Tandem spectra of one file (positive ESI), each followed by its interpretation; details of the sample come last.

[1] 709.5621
263.238	100	C18H31O+
245.227	42	C18H29+
337.275	42	C21H37O3+
355.285	36	C21H39O4+
264.241	17
356.290	8
338.277	7
246.230	7
123.117	7	C9H15+
179.179	6	C13H23+
121.101	5	C9H13+
165.164	5	C12H21+
161.132	5	C12H17+
163.149	4	C12H19+
149.133	4
137.133	4
135.115	4
109.100	4
95.084	3
175.148	3
265.249	3
151.147	3
81.068	3
281.245	3
147.116	3
133.102	2
193.159	2
119.085	2
Result: The ion is C42H77O8+. RT = 554 s

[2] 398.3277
289.253	100	C20H33O+
381.301	79	C23H41O4+ (NH3 lost)
271.243	31	C20H31+
135.117	24	C10H15+
131.084	18
121.101	18	C9H13+
95.084	17
382.308	17
363.291	17	C23H39O3+ (H2O + NH3 lost)
290.256	16
109.101	15	C8H13+
191.180	15	C14H23+
173.095	13	C12H13O+
145.101	12	C11H13+
161.132	12	C12H17+
149.133	11	C11H17+
119.085	10	C9H11+
263.238	10	C18H31O+
137.133	10	C10H17+
163.150	9
173.133	9	C13H17+
93.069	9	C7H9+
189.163	8	C14H21+
165.164	8	C12H21+
298.260	8
123.114	8
147.118	8
177.162	7
Result: The ion is C23H44NO4+. Likely class: Glycerolipids. RT = 577 s

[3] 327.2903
263.238	100	C18H31O+ (C2H8O2 lost)
281.247	80	C18H33O2+ (C2H6O lost)
245.226	64	C18H29+ (C2H10O3 lost)
97.100	51	C7H13+
109.100	44
111.116	43	C8H15+
83.084	39
123.117	36	C9H15+
95.084	34
149.133	32	C11H17+
81.068	29
327.290	27	C20H39O3+ (precursor)
119.085	25	C9H11+
135.116	24	C10H15+
161.133	22	C12H17+
133.100	19
125.130	19
177.164	18
239.236	18	C16H31O+ (C4H8O2 lost)
165.128	18	C11H17O+
264.240	18
121.098	16
282.254	15
147.115	15
163.150	14
167.146	14
85.100	13
125.094	13
Result: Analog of FA 18:2 ethyl ester; mass difference +18.0106, +H2O. 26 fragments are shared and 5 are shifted. That gives C20H39O3+. Suggests water added: a hydrated form, or a less dehydrated ion of the same compound. Treat the relationship as a lead only. RT = 581 s

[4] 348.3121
313.275	100	C19H37O3+ (H2O + NH3 lost)
239.238	60	C16H31O+
331.285	55	C19H39O4+ (NH3 lost)
314.279	21
332.290	15
95.085	9	C7H11+
240.242	8
85.099	7
257.248	6	C16H33O2+ (C3H9NO2 lost)
83.084	5	C6H11+
81.069	4
97.100	3
109.101	3	C8H13+
221.227	3	C16H29+
313.205	3
331.217	3
99.115	3
333.291	2
315.282	2
123.116	2	C9H15+
137.130	2
Result: [M+NH4]+ of C19H38O4. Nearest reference: MG 16:0; the fit is partial. Belongs to monoacylglycerol. RT = 581 s

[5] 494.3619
494.361	100	C25H53NO6P+ (precursor)
322.348	37	C22H44N+
323.352	12
340.357	9	C22H46NO+
476.351	6	C25H51NO5P+ (H2O lost)
420.327	5
155.011	4	C3H8O5P+
341.363	2
198.055	2
451.320	2
142.024	2
453.338	2
475.384	2
477.357	1
491.369	1
478.364	1
421.320	1
377.270	1
239.129	1
Result: [M+H]+ of C25H52NO6P. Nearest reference: LPE O-20:1; the fit is partial. Double-bond position and branching are not determined. (ether lysophosphatidylethanolamine). RT = 582 s

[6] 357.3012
265.254	100
339.291	58	C21H39O3+ (H2O lost)
247.243	26	C18H31+
266.257	26
357.303	24	C21H41O4+ (precursor)
135.117	23	C10H15+
340.295	17
95.084	16
121.102	12	C9H13+
97.100	9
83.084	9
149.132	9	C11H17+
109.100	7
283.263	7	C18H35O2+ (C3H6O2 lost)
355.273	7
81.068	5
107.084	5
93.068	5
123.116	5	C9H15+
125.095	5	C8H13O+
163.149	4
165.163	4	C12H21+
151.147	4
139.111	3	C9H15O+
248.249	3
111.115	3
177.164	3	C13H21+
111.080	3	C7H11O+
Result: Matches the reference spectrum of MG 18:1: C21H40O4, ion [M+H]+. (monoacylglycerol). RT = 583 s

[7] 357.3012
265.254	100	C18H33O+ (C3H8O3 lost)
339.291	74	C21H39O3+ (H2O lost)
247.244	29
357.301	27	C21H41O4+ (precursor)
266.257	18
340.293	13
121.100	12	C9H13+
135.117	11	C10H15+
283.263	11	C18H35O2+ (C3H6O2 lost)
83.084	7
95.084	7
149.132	6	C11H17+
81.069	6	C6H9+
109.101	6	C8H13+
97.099	4
248.245	4
85.100	4
123.117	4	C9H15+
163.149	3
165.162	3
151.147	3	C11H19+
284.270	3
107.085	3	C8H11+
111.116	3	C8H15+
177.165	2
97.063	2
185.156	2
Result: [M+H]+ of MG 18:1, C21H40O4; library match, given at the level the spectrum supports. Class: monoacylglycerol. RT = 586 s

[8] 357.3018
265.254	100	C18H33O+ (C3H8O3 lost)
339.290	68	C21H39O3+ (H2O lost)
247.244	33
357.302	28	C21H41O4+ (precursor)
266.257	19
121.101	14	C9H13+
135.117	14	C10H15+
340.296	11
283.264	11	C18H35O2+ (C3H6O2 lost)
81.068	9
149.133	8	C11H17+
97.099	7
109.101	7	C8H13+
248.247	6
95.085	6	C7H11+
83.084	6
123.117	4	C9H15+
151.147	4	C11H19+
111.117	3	C8H15+
107.085	3	C8H11+
177.166	3
85.101	3	C6H13+
97.064	3	C6H9O+
165.162	3
163.149	2	C12H19+
139.112	2	C9H15O+
136.119	2
284.270	2
Result: Lipid MG 18:1 (C21H40O4, [M+H]+), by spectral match. Belongs to monoacylglycerol. RT = 587 s

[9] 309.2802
263.237	100	C18H31O+ (C2H6O lost)
309.280	83	C20H37O2+ (precursor)
245.228	75
264.241	36
95.083	27
97.100	26	C7H13+
123.117	25	C9H15+
83.084	25
175.147	21
135.116	21
81.068	20
147.118	18	C11H15+
163.148	18	C12H19+
246.233	16
193.159	16	C13H21O+
109.100	16	C8H13+
161.133	16	C12H17+
133.102	13	C10H13+
137.132	13	C10H17+
119.085	12	C9H11+
179.180	12	C13H23+
111.116	12	C8H15+
165.162	10
165.129	10
171.139	9	C10H19O2+
121.100	9	C9H13+
151.149	9
107.084	8
Result: Ion C20H37O2+, likely [M+H]+ of C20H36O2; structure open. Likely class: Fatty Acyls. RT = 592 s

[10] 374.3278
265.254	100	C18H33O+
357.302	82	C21H41O4+ (NH3 lost)
339.291	62	C21H39O3+ (H2O + NH3 lost)
247.242	36	C18H31+
266.257	21
135.117	18	C10H15+
358.306	18
340.292	17
121.100	17	C9H13+
283.262	13	C18H35O2+ (C3H9NO2 lost)
95.085	12	C7H11+
97.101	12	C7H13+
149.132	9	C11H17+
83.085	9	C6H11+
123.117	9	C9H15+
81.069	8
165.165	7
151.148	6	C11H19+
109.100	6
163.149	5
111.115	4
139.109	4
339.224	4
248.249	4
137.132	3
153.128	3
177.163	3
359.312	3
Result: Lipid MG 18:1 (C21H40O4, [M+NH4]+); chains and positions are not fixed. RT = 594 s

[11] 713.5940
357.301	100	C21H41O4+
265.254	82	C18H33O+
339.291	65	C21H39O3+
247.243	22	C18H31+
358.305	20
266.257	17
340.294	14
283.266	9
135.116	9	C10H15+
121.101	8	C9H13+
248.246	4
149.132	3
165.164	3
284.268	3
123.117	3
177.163	3
341.295	2
Result: The ion is C42H81O8+. Likely class: Glycerolipids. RT = 594 s

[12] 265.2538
265.254	100	C18H33O+ (precursor)
247.243	14	C18H31+ (H2O lost)
121.101	7	C9H13+
135.117	5	C10H15+
109.101	5	C8H13+
97.100	4	C7H13+
95.084	4
81.068	4
83.084	4
149.131	3	C11H17+
123.118	3	C9H15+
93.071	2
165.161	2
151.146	2
137.131	2	C10H17+
248.245	2
97.063	1
99.080	1	C6H11O+
169.160	1
111.078	1
85.099	1
139.150	1
107.087	1
166.171	1
110.109	1
179.184	1
79.053	1
163.149	1
Result: The ion is C18H33O+. Possibly formed in the source. RT = 596 s

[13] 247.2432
247.243	100	C18H31+ (precursor)
135.117	29	C10H15+
121.101	24	C9H13+
149.132	22	C11H17+ (C7H14 lost)
93.069	10
79.054	8	C6H7+
95.085	7	C7H11+
166.163	7
109.101	7	C8H13+
122.103	6
107.088	6
123.116	4	C9H15+
81.067	4
173.022	4
110.106	4
124.086	4
83.083	4
136.115	4
107.070	3
177.159	3
77.038	3	C6H5+
191.179	3	C14H23+ (C4H8 lost)
Result: The ion is C18H31+. Possibly formed in the source. RT = 598 s

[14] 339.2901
339.291	100	C21H39O3+ (precursor)
279.233	36	C18H31O2+ (C3H8O lost)
325.275	28	C20H37O3+ (CH2 lost)
147.118	15
93.069	9	C7H9+
97.099	7
261.225	7
265.254	7	C18H33O+ (C3H6O2 lost)
153.131	7
99.079	7
121.105	7
95.085	6	C7H11+
167.143	6	C11H19O+
337.208	6
76.038	5
81.955	4
265.066	4
247.149	4
253.216	4	C16H29O2+ (C5H10O lost)
305.278	4
139.075	4	C8H11O2+
125.097	4	C8H13O+
291.232	4	C19H31O2+ (C2H8O lost)
149.094	4
295.266	4
319.240	4
115.074	4
125.129	4
Result: The ion is C21H39O3+. RT = 608 s

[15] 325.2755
279.233	100	C18H31O2+ (C2H6O lost)
325.276	35	C20H37O3+ (precursor)
99.080	17	C6H11O+
147.117	17	C11H15+
280.241	15
277.216	13	C18H29O2+ (C2H8O lost)
261.224	12
95.085	9	C7H11+
243.210	7	C18H27+ (C2H10O3 lost)
109.101	5	C8H13+
161.131	5
149.130	5
107.084	4
323.258	4
81.068	4
137.134	4
131.085	4
181.161	4
163.149	4
165.128	4
279.182	4
127.113	3
177.163	3
262.225	3
135.118	3
167.146	3
307.274	3
278.222	3
Result: The ion is C20H37O3+. Likely class: Fatty Acyls. RT = 610 s

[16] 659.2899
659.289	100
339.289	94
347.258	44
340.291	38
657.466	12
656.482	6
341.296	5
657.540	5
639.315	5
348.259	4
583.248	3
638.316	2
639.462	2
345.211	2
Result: Unassigned. RT = 618 s

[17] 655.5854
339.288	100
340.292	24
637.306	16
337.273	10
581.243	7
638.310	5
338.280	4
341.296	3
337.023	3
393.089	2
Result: The ion is C38H80NaO6+. RT = 618 s

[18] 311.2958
311.295	100	C20H39O2+ (precursor)
265.254	80	C18H33O+ (C2H6O lost)
247.243	57
135.117	23	C10H15+
83.083	18
149.133	15	C11H17+
266.257	14
121.100	13	C9H13+
95.085	13	C7H11+
163.147	12
248.248	12
97.100	12
81.068	11
109.099	8
111.117	8	C8H15+
97.064	8	C6H9O+
165.164	7	C12H21+
125.095	7	C8H13O+
123.117	7	C9H15+
137.132	7	C10H17+
107.084	6
125.131	6
111.079	6
185.156	6
191.181	5
177.163	4
209.190	4	C14H25O+
83.050	4	C5H7O+
Result: Ion C20H39O2+, likely [M+H]+ of C20H38O2; structure open. Likely class: Fatty Acyls. RT = 623 s

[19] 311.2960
311.296	100	C20H39O2+ (precursor)
265.254	60	C18H33O+ (C2H6O lost)
247.243	41	C18H31+ (C2H8O2 lost)
135.116	13	C10H15+
266.258	13
97.101	10	C7H13+
121.101	9	C9H13+
149.133	8	C11H17+
83.084	7
248.246	7
109.101	7	C8H13+
95.084	7
111.116	6	C8H15+
163.148	6	C12H19+
97.063	5
177.165	5
81.068	5
123.115	4
85.100	4
125.095	4
139.111	3	C9H15O+
111.079	3
107.084	3
153.127	3	C10H17O+
151.148	3	C11H19+
137.132	3	C10H17+
93.069	3	C7H9+
125.132	3	C9H17+
Result: Ion C20H39O2+, likely [M+H]+ of C20H38O2; structure open. Likely class: Fatty Acyls. RT = 624 s

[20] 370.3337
132.102	100	C6H14NO2+
86.095	74
370.332	54	C22H44NO3+ (precursor)
279.269	48	C19H35O+ (C3H9NO2 lost)
353.302	28	C22H41O3+ (NH3 lost)
280.276	15
261.258	14	C19H33+
265.256	13
121.101	13	C9H13+
109.100	11	C8H13+
354.313	9
83.084	8
339.292	8
85.099	8
324.326	8	C21H42NO+ (CH2O2 lost)
135.117	8	C10H15+
297.280	7	C19H37O2+ (C3H7NO lost)
357.309	7
133.105	6
139.115	6
95.085	6	C7H11+
247.239	6
123.116	6	C9H15+
262.265	6
199.170	5
107.082	5
163.149	4
139.150	4
Result: The ion is C22H44NO3+. RT = 624 s

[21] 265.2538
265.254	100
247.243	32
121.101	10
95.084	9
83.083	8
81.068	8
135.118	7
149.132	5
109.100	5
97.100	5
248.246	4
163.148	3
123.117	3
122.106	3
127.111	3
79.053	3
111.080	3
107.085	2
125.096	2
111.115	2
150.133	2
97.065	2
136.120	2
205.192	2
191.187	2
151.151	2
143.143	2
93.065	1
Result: No annotation. RT = 627 s

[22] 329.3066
311.296	100	C20H39O2+ (H2O lost)
265.254	32	C18H33O+ (C2H8O2 lost)
312.299	25
247.244	21
135.117	9	C10H15+
266.257	8
121.101	7	C9H13+
97.100	6	C7H13+
149.132	6	C11H17+
83.084	6
95.084	4
163.148	4	C12H19+
111.116	4	C8H15+
248.247	3
81.068	3
109.101	3	C8H13+
97.063	3
139.112	3	C9H15O+
123.117	3	C9H15+
111.080	2	C7H11O+
191.180	2
125.132	2	C9H17+
125.096	2	C8H13O+
177.164	2	C13H21+
313.304	2
107.084	2
Result: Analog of Methyl 12-hydroxyoctadecanoate (CCCCCCC(O)CCCCCCCCCCC(=O)OC); mass difference +14.0157, +CH2. (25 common, 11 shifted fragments) Likely C20H40O3, observed as [M+H]+. Reads as one more CH2 (methylated form or homolog). The link is tentative. RT = 628 s

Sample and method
Organism or sample type: Mus musculus
MS platform: maXis
Sample: strain: C57Bl/6; extract: ethanol-water (9:1); health: obese no IgA; time: 6 months; material: feces; treatment: high-fat diet; method: reverse phase C18, ESI positive, maXis Impact HD; genotype: Iga knockout; antibiotics: none
Data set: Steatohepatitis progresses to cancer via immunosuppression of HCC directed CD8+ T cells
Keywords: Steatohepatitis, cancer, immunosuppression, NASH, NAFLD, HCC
